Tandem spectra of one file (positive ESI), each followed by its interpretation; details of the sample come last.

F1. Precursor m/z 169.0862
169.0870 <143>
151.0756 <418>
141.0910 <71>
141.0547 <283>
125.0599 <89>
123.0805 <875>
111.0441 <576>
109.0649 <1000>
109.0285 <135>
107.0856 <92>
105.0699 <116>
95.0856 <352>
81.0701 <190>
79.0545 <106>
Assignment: The ion is C9H13O3+. Confidence 1.00. Retention 92 s.
Annotated peaks: 169.0870 C9H13O3+ precursor; 151.0756 C9H11O2+ loss of H2O; 141.0910 C8H13O2+ loss of CO; 141.0547 C7H9O3+ loss of C2H4; 125.0599 C7H9O2+ loss of C2H4O; 123.0805 C8H11O+ loss of CH2O2; 111.0441 C6H7O2+ loss of C3H6O; 109.0649 C7H9O+ loss of C2H4O2; 109.0285 C6H5O2+ loss of C3H8O; 107.0856 C8H11+ loss of CH2O3; 105.0699 C8H9+ loss of CH2O2 + H2O; 95.0856 C7H11+ loss of C2H2O3; 81.0701 C6H9+ loss of C3H4O3; 79.0545 C6H7+ loss of C3H6O3

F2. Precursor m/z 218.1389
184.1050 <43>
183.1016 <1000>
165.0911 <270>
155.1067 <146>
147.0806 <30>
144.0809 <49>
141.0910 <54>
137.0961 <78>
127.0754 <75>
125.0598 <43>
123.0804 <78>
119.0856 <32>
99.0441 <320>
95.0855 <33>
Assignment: C10H20NO4+; most likely C10H16O4 as [M+NH4]+. No structure assigned. Confidence 0.99. Retention 93 s.
Ranked candidates for C10H16O4 [M+NH4]+: 6,9-dioxo-decanoic acid, CC(=O)CCC(=O)CCCCC(=O)O, p=18%; not listed, p=82%
Annotated peaks: 183.1016 C10H15O3+ loss of H2O + NH3; 165.0911 C10H13O2+ loss of 2 H2O + NH3; 155.1067 C9H15O2+ loss of CH5NO2; 141.0910 C8H13O2+ loss of C2H7NO2; 137.0961 C9H13O+ loss of CH7NO3; 127.0754 C7H11O2+ loss of C3H9NO2; 125.0598 C7H9O2+ loss of C3H11NO2; 123.0804 C8H11O+ loss of C2H9NO3; 99.0441 C5H7O2+

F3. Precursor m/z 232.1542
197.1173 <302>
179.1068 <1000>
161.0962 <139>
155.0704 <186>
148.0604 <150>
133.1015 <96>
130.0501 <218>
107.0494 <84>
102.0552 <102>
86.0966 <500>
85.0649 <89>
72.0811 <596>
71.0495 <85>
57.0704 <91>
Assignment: The ion is C11H22NO4+. Confidence 0.99. Retention 92 s.
Annotated peaks: 197.1173 C11H17O3+ loss of H2O + NH3; 179.1068 C11H15O2+ loss of 2 H2O + NH3; 161.0962 C11H13O+ loss of H9NO3; 155.0704 C8H11O3+ loss of C3H11NO; 148.0604 C5H10NO4+ loss of C6H12; 130.0501 C5H8NO3+; 107.0494 C7H7O+; 102.0552 C4H8NO2+; 86.0966 C5H12N+; 85.0649 C5H9O+; 72.0811 C4H10N+; 71.0495 C4H7O+; 57.0704 C4H9+

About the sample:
Species: Homo sapiens
Instrument: Q Exactive
This injection: material: feces; extract: ethanol-water (9:1); clinical group: healthy; method: C18 positive ESI, Q Exactive
Dataset: Amerindians UrbanizationGradient
